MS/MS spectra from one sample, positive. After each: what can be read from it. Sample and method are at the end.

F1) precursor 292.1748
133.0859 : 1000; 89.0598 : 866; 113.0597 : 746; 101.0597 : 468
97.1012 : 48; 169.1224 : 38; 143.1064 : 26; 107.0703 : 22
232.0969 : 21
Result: Best ion formula, uncertain: C13H26NO6+. Elutes at 214 s.
Peaks:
m/z 133.0859 C6H13O3+
m/z 113.0597 C6H9O2+
m/z 101.0597 C5H9O2+
m/z 97.1012 C7H13+
m/z 89.0598 C4H9O2+

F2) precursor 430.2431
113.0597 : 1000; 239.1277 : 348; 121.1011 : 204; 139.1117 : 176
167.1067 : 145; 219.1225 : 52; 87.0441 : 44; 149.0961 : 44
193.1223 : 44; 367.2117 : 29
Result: C21H36NO8+; most likely C21H32O8 as [M+NH4]+. No structure assigned. Elutes at 251 s.
Peaks:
m/z 239.1277 C13H19O4+
m/z 219.1225 C10H19O5+
m/z 193.1223 C12H17O2+
m/z 167.1067 C10H15O2+
m/z 149.0961 C10H13O+
m/z 139.1117 C9H15O+
m/z 121.1011 C9H13+
m/z 113.0597 C6H9O2+
m/z 87.0441 C4H7O2+

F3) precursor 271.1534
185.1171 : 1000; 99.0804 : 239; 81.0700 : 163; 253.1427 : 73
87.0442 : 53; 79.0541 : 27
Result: Composition C14H23O5+; not identified further. Elutes at 244 s.
Peaks:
m/z 253.1427 C14H21O4+ loss of H2O
m/z 185.1171 C10H17O3+ loss of C4H6O2
m/z 99.0804 C6H11O+
m/z 87.0442 C4H7O2+
m/z 81.0700 C6H9+

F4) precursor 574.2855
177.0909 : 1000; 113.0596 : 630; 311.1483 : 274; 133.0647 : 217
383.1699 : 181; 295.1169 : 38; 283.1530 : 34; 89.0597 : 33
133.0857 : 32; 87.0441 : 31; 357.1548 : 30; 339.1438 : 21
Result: C27H44NO12+; most likely C27H40O12 as [M+NH4]+. No structure assigned. Class: Carboxylic acids and derivatives. Elutes at 257 s.
Peaks:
m/z 383.1699 C19H27O8+
m/z 311.1483 C16H23O6+
m/z 177.0909 C11H13O2+
m/z 133.0647 C9H9O+
m/z 113.0596 C6H9O2+

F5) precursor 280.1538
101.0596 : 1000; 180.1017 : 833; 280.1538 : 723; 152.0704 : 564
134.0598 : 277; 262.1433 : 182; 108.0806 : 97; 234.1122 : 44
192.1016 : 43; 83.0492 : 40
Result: Composition C15H22NO4+; not identified further. Class: Benzene and substituted derivatives. Elutes at 241 s.
Peaks:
m/z 280.1538 C15H22NO4+ precursor
m/z 262.1433 C15H20NO3+ loss of H2O
m/z 234.1122 C13H16NO3+ loss of C2H6O
m/z 192.1016 C11H14NO2+ loss of C4H8O2
m/z 180.1017 C10H14NO2+
m/z 152.0704 C8H10NO2+
m/z 134.0598 C8H8NO+
m/z 108.0806 C7H10N+
m/z 101.0596 C5H9O2+
m/z 83.0492 C5H7O+

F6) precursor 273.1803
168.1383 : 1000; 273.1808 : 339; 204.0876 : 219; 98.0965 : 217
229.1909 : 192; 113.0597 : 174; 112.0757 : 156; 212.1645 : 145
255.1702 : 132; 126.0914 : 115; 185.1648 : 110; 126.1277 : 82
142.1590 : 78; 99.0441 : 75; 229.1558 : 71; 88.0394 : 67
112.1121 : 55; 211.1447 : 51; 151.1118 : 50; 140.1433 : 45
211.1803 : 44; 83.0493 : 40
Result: C13H25N2O4+; most likely C13H24N2O4 as [M+H]+. No structure assigned. Elutes at 209 s.
Peaks:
m/z 273.1808 C13H25N2O4+ precursor
m/z 255.1702 C13H23N2O3+ loss of H2O
m/z 229.1909 C12H25N2O2+ loss of CO2
m/z 212.1645 C12H22NO2+ loss of CH3NO2
m/z 211.1803 C12H23N2O+ loss of CH2O3
m/z 211.1447 C11H19N2O2+ loss of C2H6O2
m/z 185.1648 C10H21N2O+ loss of C3H4O3
m/z 168.1383 C10H18NO+
m/z 151.1118 C10H15O+
m/z 142.1590 C9H20N+
m/z 140.1433 C9H18N+
m/z 126.1277 C8H16N+
m/z 126.0914 C7H12NO+
m/z 113.0597 C6H9O2+
m/z 112.1121 C7H14N+
m/z 112.0757 C6H10NO+
m/z 99.0441 C5H7O2+
m/z 98.0965 C6H12N+
m/z 88.0394 C3H6NO2+

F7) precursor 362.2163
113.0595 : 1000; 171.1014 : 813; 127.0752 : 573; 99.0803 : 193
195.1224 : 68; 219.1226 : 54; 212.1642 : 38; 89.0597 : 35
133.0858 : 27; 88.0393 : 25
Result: Composition C17H32NO7+; not identified further. Elutes at 231 s.
Peaks:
m/z 219.1226 C10H19O5+
m/z 195.1224 C8H19O5+
m/z 171.1014 C9H15O3+
m/z 127.0752 C7H11O2+
m/z 113.0595 C6H9O2+
m/z 99.0803 C6H11O+

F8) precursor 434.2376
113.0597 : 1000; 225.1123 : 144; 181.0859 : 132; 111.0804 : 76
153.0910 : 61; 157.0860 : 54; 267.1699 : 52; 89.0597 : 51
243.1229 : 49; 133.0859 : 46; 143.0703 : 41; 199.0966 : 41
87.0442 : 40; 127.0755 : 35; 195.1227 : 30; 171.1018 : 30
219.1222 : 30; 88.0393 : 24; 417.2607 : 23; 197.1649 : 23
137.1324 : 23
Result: C20H36NO9+; most likely C20H32O9 as [M+NH4]+. No structure assigned. Elutes at 210 s.
Peaks:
m/z 243.1229 C12H19O5+
m/z 225.1123 C12H17O4+
m/z 199.0966 C10H15O4+
m/z 181.0859 C10H13O3+
m/z 157.0860 C8H13O3+
m/z 153.0910 C9H13O2+
m/z 143.0703 C7H11O3+
m/z 133.0859 C6H13O3+
m/z 113.0597 C6H9O2+
m/z 111.0804 C7H11O+
m/z 89.0597 C4H9O2+
m/z 87.0442 C4H7O2+

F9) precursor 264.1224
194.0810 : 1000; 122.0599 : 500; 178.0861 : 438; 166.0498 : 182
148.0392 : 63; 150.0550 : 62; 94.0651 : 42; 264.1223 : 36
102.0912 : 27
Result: Composition C14H18NO4+; not identified further. Elutes at 193 s.
Peaks:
m/z 264.1223 C14H18NO4+ precursor
m/z 194.0810 C10H12NO3+ loss of C4H6O
m/z 178.0861 C10H12NO2+ loss of C4H6O2
m/z 166.0498 C8H8NO3+ loss of C6H10O
m/z 150.0550 C8H8NO2+
m/z 148.0392 C8H6NO2+
m/z 122.0599 C7H8NO+
m/z 94.0651 C6H8N+

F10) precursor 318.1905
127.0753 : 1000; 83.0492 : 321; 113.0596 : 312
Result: C15H28NO6+; most likely C15H24O6 as [M+NH4]+. No structure assigned. Elutes at 253 s.
Peaks:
m/z 127.0753 C7H11O2+
m/z 113.0596 C6H9O2+
m/z 83.0492 C5H7O+
Candidates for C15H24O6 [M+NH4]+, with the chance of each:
C=C(C)C(=O)OCCOCCOCCOC(=O)C(C)=CC (in silico) 21%
none of these 79%

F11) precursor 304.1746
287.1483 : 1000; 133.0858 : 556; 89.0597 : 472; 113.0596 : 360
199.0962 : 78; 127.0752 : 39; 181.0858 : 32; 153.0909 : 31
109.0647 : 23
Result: C14H26NO6+; most likely C14H22O6 as [M+NH4]+. No structure assigned. Elutes at 194 s.
Peaks:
m/z 287.1483 C14H23O6+ loss of NH3
m/z 199.0962 C10H15O4+
m/z 133.0858 C6H13O3+
m/z 113.0596 C6H9O2+
m/z 89.0597 C4H9O2+

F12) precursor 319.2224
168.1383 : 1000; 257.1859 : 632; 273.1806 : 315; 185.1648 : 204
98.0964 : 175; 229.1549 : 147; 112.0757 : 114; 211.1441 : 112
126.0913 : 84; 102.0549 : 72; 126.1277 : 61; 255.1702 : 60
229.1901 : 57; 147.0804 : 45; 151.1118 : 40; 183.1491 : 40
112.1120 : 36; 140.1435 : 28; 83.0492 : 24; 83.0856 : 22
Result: C15H31N2O5+; most likely C15H30N2O5 as [M+H]+. No structure assigned. Class: Carboxylic acids and derivatives. Elutes at 200 s.
Peaks:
m/z 273.1806 C13H25N2O4+ loss of C2H6O
m/z 257.1859 C13H25N2O3+ loss of C2H6O2
m/z 255.1702 C13H23N2O3+ loss of C2H8O2
m/z 229.1901 C12H25N2O2+ loss of C3H6O3
m/z 229.1549 C11H21N2O3+ loss of C4H10O2
m/z 185.1648 C10H21N2O+
m/z 183.1491 C10H19N2O+
m/z 168.1383 C10H18NO+
m/z 151.1118 C10H15O+
m/z 147.0804 C10H11O+
m/z 126.1277 C8H16N+
m/z 126.0913 C7H12NO+
m/z 112.0757 C6H10NO+
m/z 102.0549 C4H8NO2+
m/z 98.0964 C6H12N+

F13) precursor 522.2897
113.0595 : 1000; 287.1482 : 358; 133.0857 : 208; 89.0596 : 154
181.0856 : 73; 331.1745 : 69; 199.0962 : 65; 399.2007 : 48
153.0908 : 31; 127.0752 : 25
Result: C24H44NO11+; most likely C24H40O11 as [M+NH4]+. No structure assigned. Class: Carboxylic acids and derivatives. Elutes at 233 s.
Peaks:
m/z 331.1745 C16H27O7+
m/z 287.1482 C14H23O6+
m/z 199.0962 C10H15O4+
m/z 181.0856 C10H13O3+
m/z 133.0857 C6H13O3+
m/z 113.0595 C6H9O2+
m/z 89.0596 C4H9O2+

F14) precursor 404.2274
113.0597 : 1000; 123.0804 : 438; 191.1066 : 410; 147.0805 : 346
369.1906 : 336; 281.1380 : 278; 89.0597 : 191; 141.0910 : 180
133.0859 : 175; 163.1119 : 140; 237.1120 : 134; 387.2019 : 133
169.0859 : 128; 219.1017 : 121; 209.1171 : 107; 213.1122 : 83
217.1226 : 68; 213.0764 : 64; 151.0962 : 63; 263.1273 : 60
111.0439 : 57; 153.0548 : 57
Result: C19H34NO8+; most likely C19H30O8 as [M+NH4]+. No structure assigned. Elutes at 214 s.
Peaks:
m/z 387.2019 C19H31O8+ loss of NH3
m/z 369.1906 C19H29O7+ loss of H2O + NH3
m/z 219.1017 C13H15O3+
m/z 217.1226 C14H17O2+
m/z 213.1122 C11H17O4+
m/z 213.0764 C10H13O5+
m/z 209.1171 C12H17O3+
m/z 191.1066 C12H15O2+
m/z 169.0859 C9H13O3+
m/z 163.1119 C11H15O+
m/z 153.0548 C8H9O3+
m/z 151.0962 C6H15O4+
m/z 147.0805 C10H11O+
m/z 141.0910 C8H13O2+
m/z 133.0859 C6H13O3+
m/z 123.0804 C8H11O+
m/z 113.0597 C6H9O2+
m/z 111.0439 C6H7O2+
m/z 89.0597 C4H9O2+

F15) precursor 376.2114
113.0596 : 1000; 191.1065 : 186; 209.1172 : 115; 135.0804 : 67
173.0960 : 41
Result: Composition C21H30NO5+; not identified further. Class: Benzene and substituted derivatives. Elutes at 227 s.
Peaks:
m/z 209.1172 C12H17O3+
m/z 191.1065 C12H15O2+
m/z 173.0960 C12H13O+
m/z 135.0804 C9H11O+
m/z 113.0596 C6H9O2+

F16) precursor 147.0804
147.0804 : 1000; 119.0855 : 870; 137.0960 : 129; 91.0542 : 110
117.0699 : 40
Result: Composition C10H11O+; not identified further. Class: Benzene and substituted derivatives. Elutes at 202 s.
Peaks:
m/z 147.0804 C10H11O+ precursor
m/z 119.0855 C9H11+ loss of CO
m/z 117.0699 C9H9+ loss of CH2O
m/z 91.0542 C7H7+ loss of C3H4O

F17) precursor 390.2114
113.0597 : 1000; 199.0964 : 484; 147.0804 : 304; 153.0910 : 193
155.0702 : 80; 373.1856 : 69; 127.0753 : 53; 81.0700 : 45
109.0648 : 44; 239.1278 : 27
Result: C18H32NO8+; most likely C18H28O8 as [M+NH4]+. No structure assigned. Elutes at 217 s.
Peaks:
m/z 373.1856 C18H29O8+ loss of NH3
m/z 199.0964 C10H15O4+
m/z 155.0702 C8H11O3+
m/z 153.0910 C9H13O2+
m/z 147.0804 C10H11O+
m/z 127.0753 C7H11O2+
m/z 113.0597 C6H9O2+
m/z 109.0648 C7H9O+
m/z 81.0700 C6H9+
Candidates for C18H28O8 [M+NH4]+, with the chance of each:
C=C(C)C(=O)OCCOCCOCCOC(=O)C1CCCCC1C(=O)O (in silico) 8%
C=C(C)C(=O)OCCOCCOCCOC(=O)C1CCC(C(=O)O)CC1 (in silico) 8%
none of these 84%

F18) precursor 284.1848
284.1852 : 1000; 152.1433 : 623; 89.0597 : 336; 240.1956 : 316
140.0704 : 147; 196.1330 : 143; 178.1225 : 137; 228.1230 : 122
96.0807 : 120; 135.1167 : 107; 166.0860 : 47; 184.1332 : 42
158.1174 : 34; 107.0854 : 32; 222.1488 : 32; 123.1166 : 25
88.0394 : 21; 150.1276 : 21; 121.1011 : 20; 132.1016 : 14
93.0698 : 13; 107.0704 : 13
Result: Composition C15H26NO4+; not identified further. Elutes at 187 s.
Peaks:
m/z 284.1852 C15H26NO4+ precursor
m/z 240.1956 C14H26NO2+ loss of CO2
m/z 228.1230 C11H18NO4+ loss of C4H8
m/z 222.1488 C13H20NO2+ loss of C2H6O2
m/z 196.1330 C11H18NO2+ loss of C4H8O2
m/z 184.1332 C10H18NO2+
m/z 178.1225 C11H16NO+
m/z 166.0860 C9H12NO2+
m/z 158.1174 C8H16NO2+
m/z 152.1433 C10H18N+
m/z 140.0704 C7H10NO2+
m/z 135.1167 C10H15+
m/z 107.0854 C8H11+
m/z 96.0807 C6H10N+

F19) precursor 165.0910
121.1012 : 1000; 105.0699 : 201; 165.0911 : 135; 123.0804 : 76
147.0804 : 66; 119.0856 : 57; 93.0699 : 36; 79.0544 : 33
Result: Composition C10H13O2+; not identified further. Class: Benzene and substituted derivatives. Elutes at 203 s.
Peaks:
m/z 165.0911 C10H13O2+ precursor
m/z 147.0804 C10H11O+ loss of H2O
m/z 123.0804 C8H11O+ loss of C2H2O
m/z 121.1012 C9H13+ loss of CO2
m/z 119.0856 C9H11+ loss of CH2O2
m/z 105.0699 C8H9+ loss of C2H4O2

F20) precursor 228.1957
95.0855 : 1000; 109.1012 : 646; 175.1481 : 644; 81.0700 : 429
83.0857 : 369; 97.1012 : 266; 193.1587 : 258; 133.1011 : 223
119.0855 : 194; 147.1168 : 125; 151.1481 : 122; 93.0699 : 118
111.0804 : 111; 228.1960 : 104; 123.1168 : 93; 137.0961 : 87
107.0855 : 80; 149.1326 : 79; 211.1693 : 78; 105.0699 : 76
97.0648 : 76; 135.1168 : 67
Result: Composition C13H26NO2+; not identified further. Elutes at 224 s.
Peaks:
m/z 228.1960 C13H26NO2+ precursor
m/z 211.1693 C13H23O2+ loss of NH3
m/z 193.1587 C13H21O+ loss of H2O + NH3
m/z 175.1481 C13H19+ loss of 2 H2O + NH3
m/z 151.1481 C11H19+ loss of C2H7NO2
m/z 149.1326 C11H17+ loss of C2H9NO2
m/z 147.1168 C11H15+ loss of C2H11NO2
m/z 135.1168 C10H15+ loss of C3H11NO2
m/z 133.1011 C10H13+ loss of C3H13NO2
m/z 123.1168 C9H15+
m/z 119.0855 C9H11+
m/z 111.0804 C7H11O+
m/z 109.1012 C8H13+
m/z 107.0855 C8H11+
m/z 105.0699 C8H9+
m/z 97.1012 C7H13+
m/z 97.0648 C6H9O+
m/z 95.0855 C7H11+
m/z 93.0699 C7H9+
m/z 83.0857 C6H11+
m/z 81.0700 C6H9+

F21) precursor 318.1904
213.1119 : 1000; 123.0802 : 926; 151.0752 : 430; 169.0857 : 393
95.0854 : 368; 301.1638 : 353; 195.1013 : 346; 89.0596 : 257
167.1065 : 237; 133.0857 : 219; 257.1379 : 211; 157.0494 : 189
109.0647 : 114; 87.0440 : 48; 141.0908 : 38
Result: C15H28NO6+; most likely C15H24O6 as [M+NH4]+. No structure assigned. Elutes at 215 s.
Peaks:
m/z 301.1638 C15H25O6+ loss of NH3
m/z 257.1379 C13H21O5+ loss of C2H7NO
m/z 213.1119 C11H17O4+
m/z 169.0857 C9H13O3+
m/z 167.1065 C10H15O2+
m/z 157.0494 C7H9O4+
m/z 151.0752 C9H11O2+
m/z 133.0857 C6H13O3+
m/z 123.0802 C8H11O+
m/z 109.0647 C7H9O+
m/z 95.0854 C7H11+
m/z 89.0596 C4H9O2+
m/z 87.0440 C4H7O2+

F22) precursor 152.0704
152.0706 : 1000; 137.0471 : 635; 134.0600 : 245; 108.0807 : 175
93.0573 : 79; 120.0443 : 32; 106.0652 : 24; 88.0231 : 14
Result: Composition C8H10NO2+; not identified further. May be an in-source fragment. Elutes at 220 s.
Peaks:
m/z 152.0706 C8H10NO2+ precursor
m/z 137.0471 C7H7NO2+•
m/z 134.0600 C8H8NO+ loss of H2O
m/z 120.0443 C7H6NO+ loss of CH4O
m/z 108.0807 C7H10N+ loss of CO2
m/z 93.0573 C6H7N+•

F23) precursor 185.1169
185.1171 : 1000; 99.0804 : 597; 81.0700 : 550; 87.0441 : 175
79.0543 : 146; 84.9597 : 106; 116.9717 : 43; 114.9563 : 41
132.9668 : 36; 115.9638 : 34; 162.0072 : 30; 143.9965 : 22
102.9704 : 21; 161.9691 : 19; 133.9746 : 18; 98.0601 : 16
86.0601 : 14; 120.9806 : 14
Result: Composition C10H17O3+; not identified further. Elutes at 243 s.
Peaks:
m/z 185.1171 C10H17O3+ precursor
m/z 99.0804 C6H11O+ loss of C4H6O2
m/z 87.0441 C4H7O2+ loss of C6H10O
m/z 81.0700 C6H9+
m/z 79.0543 C6H7+

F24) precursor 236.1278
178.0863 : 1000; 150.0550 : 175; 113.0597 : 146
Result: C13H18NO3+; most likely C13H17NO3 as [M+H]+. No structure assigned. Elutes at 217 s.
Peaks:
m/z 178.0863 C10H12NO2+ loss of C3H6O
m/z 150.0550 C8H8NO2+ loss of C5H10O
m/z 113.0597 C6H9O2+
Candidates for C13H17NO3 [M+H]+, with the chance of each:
ethyl 4-(3-oxobutylamino)benzoate, CCOC(=O)c1ccc(NCCC(C)=O)cc1 31%
CC(=O)CC(C)NC(C(=O)O)c1ccccc1 12%
N-(4-methoxyphenyl)-5-oxohexanamide, COc1ccc(NC(=O)CCCC(C)=O)cc1 9%
none of these 48%

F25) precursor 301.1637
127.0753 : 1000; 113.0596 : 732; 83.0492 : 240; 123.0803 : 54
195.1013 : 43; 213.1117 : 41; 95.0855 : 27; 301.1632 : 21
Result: C15H25O6+; most likely C15H24O6 as [M+H]+. No structure assigned. Elutes at 249 s.
Peaks:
m/z 301.1632 C15H25O6+ precursor
m/z 213.1117 C11H17O4+ loss of C4H8O2
m/z 195.1013 C11H15O3+
m/z 127.0753 C7H11O2+
m/z 123.0803 C8H11O+
m/z 113.0596 C6H9O2+
m/z 83.0492 C5H7O+
Candidates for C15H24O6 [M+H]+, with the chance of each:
C=C(C)C(=O)OCCOCCOCCOC(=O)C(C)=CC (in silico) 20%
none of these 80%

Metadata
Sample origin: Homo sapiens
MS platform: Q Exactive
Preparation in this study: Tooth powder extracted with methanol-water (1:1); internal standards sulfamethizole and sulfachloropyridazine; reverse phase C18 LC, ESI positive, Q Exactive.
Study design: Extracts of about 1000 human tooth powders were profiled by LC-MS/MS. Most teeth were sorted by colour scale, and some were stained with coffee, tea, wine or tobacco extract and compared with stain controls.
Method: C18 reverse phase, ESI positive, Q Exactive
Material: tooth powder
Clinical group: no disease reported
Extract: methanol-water (1:1)
Study: phase2 1000 teeth
